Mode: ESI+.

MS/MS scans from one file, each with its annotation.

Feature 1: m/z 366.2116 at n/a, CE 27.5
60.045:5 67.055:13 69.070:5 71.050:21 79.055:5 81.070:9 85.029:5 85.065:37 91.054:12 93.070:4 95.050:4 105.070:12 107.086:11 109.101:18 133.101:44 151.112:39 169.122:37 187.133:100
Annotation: Ion C16H32NO8+, likely [M+NH4]+ of C16H28O8; structure open.
Peak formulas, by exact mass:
- 67.055 C5H7+
- 69.070 C5H9+
- 71.050 C4H7O+
- 79.055 C6H7+
- 81.070 C6H9+
- 85.029 C4H5O2+
- 85.065 C5H9O+
- 91.054 C7H7+
- 93.070 C7H9+
- 105.070 C8H9+
- 107.086 C8H11+
- 109.101 C8H13+
- 133.101 C10H13+
- 151.112 C10H15O+
- 169.122 C10H17O2+
- 187.133 C10H19O3+

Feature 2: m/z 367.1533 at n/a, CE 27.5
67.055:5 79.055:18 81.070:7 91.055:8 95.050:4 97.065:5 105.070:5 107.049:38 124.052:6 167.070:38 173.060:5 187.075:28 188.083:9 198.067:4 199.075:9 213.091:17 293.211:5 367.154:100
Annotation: Best ion formula, uncertain: C22H23O5+.
Peak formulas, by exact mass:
- 67.055 C5H7+
- 79.055 C6H7+
- 81.070 C6H9+
- 91.055 C7H7+
- 95.050 C6H7O+
- 97.065 C6H9O+
- 105.070 C8H9+
- 107.049 C7H7O+
- 124.052 C7H8O2+•
- 167.070 C9H11O3+
- 173.060 C11H9O2+
- 187.075 C12H11O2+
- 188.083 C12H12O2+•
- 198.067 C13H10O2+•
- 199.075 C13H11O2+
- 213.091 C14H13O2+
- 367.154 C22H23O5+ (precursor)

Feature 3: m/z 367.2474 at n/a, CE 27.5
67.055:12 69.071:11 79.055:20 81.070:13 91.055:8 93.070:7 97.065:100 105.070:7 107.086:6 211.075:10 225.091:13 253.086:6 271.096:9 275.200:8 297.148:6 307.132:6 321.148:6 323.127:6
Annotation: The ion is C21H35O5+.
Peak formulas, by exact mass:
- 67.055 C5H7+
- 69.071 C5H9+
- 79.055 C6H7+
- 81.070 C6H9+
- 91.055 C7H7+
- 93.070 C7H9+
- 97.065 C6H9O+
- 105.070 C8H9+
- 107.086 C8H11+
- 275.200 C18H27O2+ loss of C3H8O3

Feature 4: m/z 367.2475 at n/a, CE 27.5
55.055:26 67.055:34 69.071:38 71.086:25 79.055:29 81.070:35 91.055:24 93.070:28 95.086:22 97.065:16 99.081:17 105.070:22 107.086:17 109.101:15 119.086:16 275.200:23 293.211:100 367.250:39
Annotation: The ion is C21H35O5+.
Peak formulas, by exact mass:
- 55.055 C4H7+
- 67.055 C5H7+
- 69.071 C5H9+
- 71.086 C5H11+
- 79.055 C6H7+
- 81.070 C6H9+
- 91.055 C7H7+
- 93.070 C7H9+
- 95.086 C7H11+
- 97.065 C6H9O+
- 99.081 C6H11O+
- 105.070 C8H9+
- 107.086 C8H11+
- 109.101 C8H13+
- 119.086 C9H11+
- 275.200 C18H27O2+ loss of C3H8O3
- 293.211 C18H29O3+ loss of C3H6O2
- 367.250 C21H35O5+ (precursor)

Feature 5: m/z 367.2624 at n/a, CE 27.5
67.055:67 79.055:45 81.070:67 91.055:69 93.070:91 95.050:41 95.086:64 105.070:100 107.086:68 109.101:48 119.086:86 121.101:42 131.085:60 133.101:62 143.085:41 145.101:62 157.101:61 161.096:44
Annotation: The ion is C25H35O2+.
Peak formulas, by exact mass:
- 67.055 C5H7+
- 79.055 C6H7+
- 81.070 C6H9+
- 91.055 C7H7+
- 93.070 C7H9+
- 95.050 C6H7O+
- 95.086 C7H11+
- 105.070 C8H9+
- 107.086 C8H11+
- 109.101 C8H13+
- 119.086 C9H11+
- 121.101 C9H13+
- 131.085 C10H11+
- 133.101 C10H13+
- 143.085 C11H11+
- 145.101 C11H13+
- 157.101 C12H13+
- 161.096 C11H13O+
Structure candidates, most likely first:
- CC(C=O)=CC=CC=C(C)C=CC=C(C)C=CC1C(C)=CC(O)CC1(C)C as [M+H]+: 19%
- CC(C=O)=CC=CC=C(C)C=CC=C(C)C=CC1(O)C(C)(C)CCCC1(C)O as [M+H-H2O]+: 8%
- something else: 73%

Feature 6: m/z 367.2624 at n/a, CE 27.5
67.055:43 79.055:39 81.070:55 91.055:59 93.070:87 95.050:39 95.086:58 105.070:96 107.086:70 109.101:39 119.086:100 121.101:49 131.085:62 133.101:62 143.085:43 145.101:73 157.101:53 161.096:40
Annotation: The ion is C25H35O2+. Likely class: Prenol lipids.
Peak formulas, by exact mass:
- 67.055 C5H7+
- 79.055 C6H7+
- 81.070 C6H9+
- 91.055 C7H7+
- 93.070 C7H9+
- 95.050 C6H7O+
- 95.086 C7H11+
- 105.070 C8H9+
- 107.086 C8H11+
- 109.101 C8H13+
- 119.086 C9H11+
- 121.101 C9H13+
- 131.085 C10H11+
- 133.101 C10H13+
- 143.085 C11H11+
- 145.101 C11H13+
- 157.101 C12H13+
- 161.096 C11H13O+
Structure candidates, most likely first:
- CC(C=O)=CC=CC=C(C)C=CC=C(C)C=CC1C(C)=CC(O)CC1(C)C as [M+H]+: 19%
- CC(C=O)=CC=CC=C(C)C=CC=C(C)C=CC1(O)C(C)(C)CCCC1(C)O as [M+H-H2O]+: 8%
- something else: 73%

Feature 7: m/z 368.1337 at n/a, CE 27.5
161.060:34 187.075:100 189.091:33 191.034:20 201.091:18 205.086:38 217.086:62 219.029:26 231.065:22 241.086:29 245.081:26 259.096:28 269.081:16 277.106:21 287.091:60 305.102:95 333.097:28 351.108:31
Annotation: Ion C17H22NO8+, likely [M+NH4]+ of C17H18O8; structure open.
Peak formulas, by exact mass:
- 161.060 C10H9O2+
- 187.075 C12H11O2+
- 189.091 C12H13O2+
- 191.034 C10H7O4+
- 201.091 C13H13O2+
- 205.086 C12H13O3+
- 217.086 C13H13O3+
- 219.029 C11H7O5+
- 231.065 C13H11O4+
- 241.086 C15H13O3+
- 245.081 C14H13O4+
- 259.096 C15H15O4+
- 269.081 C16H13O4+ loss of CH9NO4
- 277.106 C15H17O5+ loss of C2H5NO3
- 287.091 C16H15O5+ loss of CH7NO3
- 305.102 C16H17O6+ loss of CH5NO2
- 333.097 C17H17O7+ loss of H2O + NH3
- 351.108 C17H19O8+ loss of NH3

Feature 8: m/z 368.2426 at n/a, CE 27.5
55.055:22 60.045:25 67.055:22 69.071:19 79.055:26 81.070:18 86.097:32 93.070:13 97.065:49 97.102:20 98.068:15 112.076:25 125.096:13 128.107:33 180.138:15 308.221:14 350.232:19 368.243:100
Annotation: The ion is C20H34NO5+.
Peak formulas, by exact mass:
- 55.055 C4H7+
- 60.045 C2H6NO+
- 67.055 C5H7+
- 69.071 C5H9+
- 79.055 C6H7+
- 81.070 C6H9+
- 86.097 C5H12N+
- 93.070 C7H9+
- 97.065 C6H9O+
- 97.102 C7H13+
- 112.076 C6H10NO+
- 125.096 C8H13O+
- 128.107 C7H14NO+
- 180.138 C11H18NO+
- 308.221 C18H30NO3+ loss of C2H4O2
- 350.232 C20H32NO4+ loss of H2O
- 368.243 C20H34NO5+ (precursor)
